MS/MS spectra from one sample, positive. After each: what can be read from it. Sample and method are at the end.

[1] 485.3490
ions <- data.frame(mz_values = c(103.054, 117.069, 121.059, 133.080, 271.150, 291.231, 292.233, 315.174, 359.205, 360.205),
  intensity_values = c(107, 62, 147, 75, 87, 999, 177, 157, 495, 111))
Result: The ion is C27H49O7+. This ion alone may not settle the call. Confidence 0.93. It comes off at 25.9 min.
Peaks: 359.205 = C18H31O7+; 291.231 = C19H31O2+; 117.069 = C9H9+; 103.054 = C8H7+

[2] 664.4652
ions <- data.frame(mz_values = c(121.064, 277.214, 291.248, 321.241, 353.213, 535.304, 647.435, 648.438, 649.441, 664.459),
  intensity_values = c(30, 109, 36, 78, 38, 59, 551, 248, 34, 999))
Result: The ion is C34H66NO11+. Confidence 0.97. It comes off at 24.0 min.
Peaks: 647.435 = C34H63O11+ (loss of NH3); 321.241 = C20H33O3+; 277.214 = C18H29O2+; 121.064 = C8H9O+

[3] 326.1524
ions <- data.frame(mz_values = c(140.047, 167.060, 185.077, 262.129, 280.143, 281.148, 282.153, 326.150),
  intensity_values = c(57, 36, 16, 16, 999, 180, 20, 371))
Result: Ion C18H20N3O3+, likely [M+H]+ of C18H19N3O3; structure open. Confidence 1.00. It comes off at 20.0 min.
Peaks: 326.150 = precursor; 280.143 = C17H18N3O+ (loss of CH2O2)
Structure candidates for C18H19N3O3 [M+H]+, most likely first: CC(C)CC(NC(=O)c1cc2c(cn1)[nH]c1ccccc12)C(=O)O: 0.09; CCC(C)C(NC(=O)c1cc2c(cn1)[nH]c1ccccc12)C(=O)O: 0.05; other: 0.86

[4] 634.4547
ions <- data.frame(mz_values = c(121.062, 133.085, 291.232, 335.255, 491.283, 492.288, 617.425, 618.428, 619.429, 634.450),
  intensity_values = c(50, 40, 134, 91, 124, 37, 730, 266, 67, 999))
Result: The ion is C33H64NO10+. Confidence 0.91. It comes off at 25.1 min.
Peaks: 634.450 = precursor; 617.425 = C33H61O10+ (loss of NH3); 491.283 = C24H43O10+; 335.255 = C21H35O3+; 291.232 = C19H31O2+; 133.085 = C6H13O3+

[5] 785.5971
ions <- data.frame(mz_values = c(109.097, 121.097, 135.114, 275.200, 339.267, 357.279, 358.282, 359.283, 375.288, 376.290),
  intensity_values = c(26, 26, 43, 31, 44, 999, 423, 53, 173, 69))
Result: The ion is C48H81O8+. Likely class: Steroids and steroid derivatives. Confidence 1.00. It comes off at 19.9 min.
Peaks: 375.288 = C24H39O3+; 357.279 = C24H37O2+; 339.267 = C24H35O+
Structure candidates for C24H40O4 [2M+H]+, most likely first: ChenoDeoxyCholic acid, CC(CCC(=O)O)C1CCC2C3C(O)CC4CC(O)CCC4(C)C3CCC12C: 0.30; Hyodeoxycholic acid, CC(CCC(=O)O)C1CCC2C3CC(O)C4CC(O)CCC4(C)C3CCC12C: 0.06; other: 0.64

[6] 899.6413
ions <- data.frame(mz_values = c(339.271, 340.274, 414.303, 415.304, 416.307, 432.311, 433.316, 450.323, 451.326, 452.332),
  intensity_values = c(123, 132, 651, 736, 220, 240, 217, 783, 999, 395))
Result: The ion is C52H87N2O10+. Likely class: Steroids and steroid derivatives. Confidence 1.00. It comes off at 17.3 min.
Peaks: 450.323 = C26H44NO5+; 433.316 = C23H45O7+; 432.311 = C26H42NO4+; 414.303 = C26H40NO3+; 339.271 = C24H35O+

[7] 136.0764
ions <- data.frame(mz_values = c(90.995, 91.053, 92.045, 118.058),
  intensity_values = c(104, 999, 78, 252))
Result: The ion is C8H10NO+. Confidence 0.96. It comes off at 41.0 min.
Peaks: 91.053 = C7H7+ (loss of CH3NO)

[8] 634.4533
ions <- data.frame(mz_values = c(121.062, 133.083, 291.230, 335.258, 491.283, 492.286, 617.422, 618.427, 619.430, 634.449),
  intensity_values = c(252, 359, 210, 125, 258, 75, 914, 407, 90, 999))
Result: The ion is C33H64NO10+. Confidence 0.91. It comes off at 26.1 min.
Peaks: 634.449 = precursor; 617.422 = C33H61O10+ (loss of NH3); 491.283 = C24H43O10+; 335.258 = C21H35O3+; 291.230 = C19H31O2+

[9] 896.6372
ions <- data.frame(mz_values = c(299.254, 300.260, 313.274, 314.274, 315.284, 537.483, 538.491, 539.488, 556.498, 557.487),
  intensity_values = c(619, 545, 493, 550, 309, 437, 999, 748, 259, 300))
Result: The ion is best explained as C46H90NO15+. It comes off at 30.8 min.
Peaks: 556.498 = C33H66NO5+; 537.483 = C34H65O4+; 313.274 = C19H37O3+

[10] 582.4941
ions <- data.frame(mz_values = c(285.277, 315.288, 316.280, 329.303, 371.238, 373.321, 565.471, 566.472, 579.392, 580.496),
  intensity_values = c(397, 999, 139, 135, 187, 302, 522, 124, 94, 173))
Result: Unassigned. It comes off at 33.2 min.

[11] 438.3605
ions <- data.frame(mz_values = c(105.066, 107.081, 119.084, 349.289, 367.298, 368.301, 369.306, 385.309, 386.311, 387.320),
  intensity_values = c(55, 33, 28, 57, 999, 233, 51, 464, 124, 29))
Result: Ion C26H48NO4+, likely [M+NH4]+ of C26H44O4; structure open. Confidence 0.90. It comes off at 20.9 min.
Peaks: 385.309 = C26H41O2+ (loss of 2 H2O + NH3); 367.298 = C26H39O+ (loss of H9NO3); 349.289 = C26H37+ (loss of H11NO4)
Structure candidates for C26H44O4 [M+NH4]+, most likely first: CCC(=O)CCC(C)C1CCC2C3C(O)CC4CC(O)CCC4(C)C3CC(O)C12C: 0.18; CC(CCCC(C)(C)O)C1CCC2C(=CC=C3CC(O)C(O)C(O)C3)CCCC21C: 0.03; other: 0.79

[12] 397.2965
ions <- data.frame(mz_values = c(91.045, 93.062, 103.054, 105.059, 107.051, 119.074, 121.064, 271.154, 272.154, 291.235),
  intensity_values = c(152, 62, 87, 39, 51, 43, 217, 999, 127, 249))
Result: The ion is C23H41O5+. This ion alone may not settle the call. Confidence 0.96. It comes off at 26.1 min.
Peaks: 291.235 = C19H31O2+; 271.154 = C14H23O5+; 121.064 = C8H9O+; 107.051 = C7H7O+; 103.054 = C8H7+

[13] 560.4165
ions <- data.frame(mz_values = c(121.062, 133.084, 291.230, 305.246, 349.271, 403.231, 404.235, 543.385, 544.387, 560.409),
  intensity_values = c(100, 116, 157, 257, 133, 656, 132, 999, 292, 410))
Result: Ion C30H58NO8+, likely [M+NH4]+ of C30H54O8; structure open. Confidence 0.93. It comes off at 26.6 min.
Peaks: 543.385 = C30H55O8+ (loss of NH3); 403.231 = C20H35O8+; 305.246 = C20H33O2+; 291.230 = C19H31O2+

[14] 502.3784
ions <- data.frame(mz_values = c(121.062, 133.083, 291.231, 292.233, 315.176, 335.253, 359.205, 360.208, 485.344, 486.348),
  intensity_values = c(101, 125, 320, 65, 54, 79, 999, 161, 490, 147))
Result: Ion C27H52NO7+, likely [M+NH4]+ of C27H48O7; structure open. Confidence 0.95. It comes off at 25.6 min.
Peaks: 485.344 = C27H49O7+ (loss of NH3); 359.205 = C18H31O7+
Structure candidates for C27H48O7 [M+NH4]+, most likely first: CCCCCCC(C)(C)c1ccc(OCCOCCOCCOCCOCCOCCO)cc1: 0.16; CCCCCCCCCc1ccc(OCCOCCOCCOCCOCCOCCO)cc1: 0.04; other: 0.80

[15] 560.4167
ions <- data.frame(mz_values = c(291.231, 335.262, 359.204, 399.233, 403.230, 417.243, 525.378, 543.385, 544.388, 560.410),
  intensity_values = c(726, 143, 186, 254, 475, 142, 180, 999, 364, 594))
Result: The ion is C30H58NO8+. Confidence 0.94. It comes off at 26.4 min.
Peaks: 543.385 = C30H55O8+ (loss of NH3); 525.378 = C30H53O7+ (loss of H2O + NH3); 403.230 = C20H35O8+; 359.204 = C18H31O7+; 291.231 = C19H31O2+

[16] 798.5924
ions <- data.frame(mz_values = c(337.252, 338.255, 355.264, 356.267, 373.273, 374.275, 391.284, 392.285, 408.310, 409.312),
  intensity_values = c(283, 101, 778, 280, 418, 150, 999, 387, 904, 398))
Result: The ion is C48H80NO8+. This ion alone may not settle the call. Confidence 0.93. It comes off at 18.3 min.
Peaks: 408.310 = C24H42NO4+; 391.284 = C24H39O4+; 373.273 = C24H37O3+; 355.264 = C24H35O2+; 337.252 = C24H33O+

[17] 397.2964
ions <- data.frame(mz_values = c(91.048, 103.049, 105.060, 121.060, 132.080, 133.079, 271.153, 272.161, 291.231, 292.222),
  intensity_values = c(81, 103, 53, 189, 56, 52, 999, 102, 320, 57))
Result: The ion is C23H41O5+. This ion alone may not settle the call. Confidence 0.94. It comes off at 26.0 min.
Peaks: 291.231 = C19H31O2+; 271.153 = C14H23O5+

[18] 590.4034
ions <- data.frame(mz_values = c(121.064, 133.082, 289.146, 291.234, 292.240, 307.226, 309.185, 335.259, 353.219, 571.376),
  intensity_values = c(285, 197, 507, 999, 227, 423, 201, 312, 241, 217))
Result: Formula only (level 4): C33H50F3N5O, [M+H]+. It comes off at 24.4 min.
Peaks: 309.185 = C19H24F3+; 291.234 = C14H29F2N4+; 133.082 = C7H11F2+; 121.064 = C8H9O+

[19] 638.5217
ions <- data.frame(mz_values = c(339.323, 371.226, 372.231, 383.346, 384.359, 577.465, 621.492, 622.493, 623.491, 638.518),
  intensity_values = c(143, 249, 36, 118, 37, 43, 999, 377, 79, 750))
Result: The ion is C34H72NO9+. Confidence 0.94. It comes off at 33.2 min.
Peaks: 638.518 = precursor; 621.492 = C34H69O9+ (loss of NH3); 577.465 = C32H65O8+ (loss of C2H7NO); 371.226 = C16H35O9+; 339.323 = C22H43O2+

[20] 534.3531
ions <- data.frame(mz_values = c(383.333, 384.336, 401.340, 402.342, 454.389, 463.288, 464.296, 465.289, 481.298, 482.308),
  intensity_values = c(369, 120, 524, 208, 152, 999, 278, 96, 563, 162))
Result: The ion is C27H52NO7S+. Likely class: Steroids and steroid derivatives. Confidence 0.99. It comes off at 19.5 min.
Peaks: 481.298 = C27H45O5S+ (loss of 2 H2O + NH3); 463.288 = C27H43O4S+ (loss of H9NO3); 454.389 = C27H52NO4+ (loss of SO3); 383.333 = C24H47OS+

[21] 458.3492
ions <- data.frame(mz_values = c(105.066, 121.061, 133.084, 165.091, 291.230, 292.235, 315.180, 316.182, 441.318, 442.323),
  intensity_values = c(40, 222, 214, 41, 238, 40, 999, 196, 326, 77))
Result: Ion C25H48NO6+, likely [M+NH4]+ of C25H44O6; structure open. Confidence 0.93. It comes off at 26.0 min.
Peaks: 441.318 = C25H45O6+ (loss of NH3); 315.180 = C16H27O6+; 165.091 = C10H13O2+
Structure candidates for C25H44O6 [M+NH4]+, most likely first: CCCCCCC(C)(C)c1ccc(OCCOCCOCCOCCOCCO)cc1: 0.26; CCCCCCCCCc1ccc(OCCOCCOCCOCCOCCO)cc1: 0.11; CCCCCC(C)(CC)c1ccc(OCCOCCOCCOCCOCCO)cc1: 0.04; other: 0.59

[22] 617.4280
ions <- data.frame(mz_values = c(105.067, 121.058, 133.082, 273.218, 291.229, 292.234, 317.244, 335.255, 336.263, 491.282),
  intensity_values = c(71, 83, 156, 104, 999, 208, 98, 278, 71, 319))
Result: Ion C33H61O10+, likely [M+H]+ of C33H60O10; structure open. Confidence 0.90. It comes off at 25.6 min.
Peaks: 491.282 = C24H43O10+; 335.255 = C21H35O3+; 317.244 = C21H33O2+; 291.229 = C19H31O2+
Structure candidates for C33H60O10 [M+H]+, most likely first: Nonoxynol-9, CCCCCCCCCc1ccc(OCCOCCOCCOCCOCCOCCOCCOCCOCCO)cc1: 0.23; CCC(C)CC(C)(CC)c1ccc(OCCOCCOCCOCCOCCOCCOCCOCCOCCO)cc1: 0.05; CCCCCCCCCc1ccccc1OCCOCCOCCOCCOCCOCCOCCOCCOCCO: 0.05; CCC(C)CCC(CC)c1ccc(OCCOCCOCCOCCOCCOCCOCCOCCOCCO)cc1: 0.03; CCCCCCC(C)(C)c1ccc(OCCOCCOCCOCCOCCOCCOCCOCCOCCO)cc1: 0.03; other: 0.61

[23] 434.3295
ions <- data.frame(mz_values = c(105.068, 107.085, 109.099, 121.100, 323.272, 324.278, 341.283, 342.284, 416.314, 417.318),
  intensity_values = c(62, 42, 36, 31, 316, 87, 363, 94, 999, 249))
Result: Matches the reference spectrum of Glycolithocholic acid. Formula C26H43NO4, ion [M+H]+, structure CC(CCC(=O)NCC(=O)O)C1CCC2C3CCC4CC(O)CCC4(C)C3CCC12C. A positional isomer or stereoisomer could give the same spectrum. Compound class: Lipids and lipid-like molecules > Steroids and steroid derivatives. It comes off at 20.7 min.
Peaks: 416.314 = C26H42NO3+ (loss of H2O); 341.283 = C24H37O+ (loss of C2H7NO3); 323.272 = C24H35+

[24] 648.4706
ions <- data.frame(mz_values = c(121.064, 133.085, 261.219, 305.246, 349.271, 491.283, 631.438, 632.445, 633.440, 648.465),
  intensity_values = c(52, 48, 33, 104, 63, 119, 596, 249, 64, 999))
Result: The ion is C34H66NO10+. Confidence 0.93. It comes off at 26.4 min.
Peaks: 648.465 = precursor; 632.445 = C33H62NO10+ (loss of CH4); 631.438 = C34H63O10+ (loss of NH3); 491.283 = C24H43O10+; 349.271 = C22H37O3+; 305.246 = C20H33O2+; 261.219 = C18H29O+; 121.064 = C8H9O+

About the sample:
Organisms in the study include: Salinispora, Pseudomonas stutzeri, Pseudomonas plecoglossicida, Bacillus velezensis
MS platform: micrOTOF-Q II
Preparation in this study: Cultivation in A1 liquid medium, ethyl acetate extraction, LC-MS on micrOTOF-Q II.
Medium: A1 liquid medium
Extract: ethyl acetate
Material: culture extract
Title: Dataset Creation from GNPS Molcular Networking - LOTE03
Tags: Marine, Bacteria
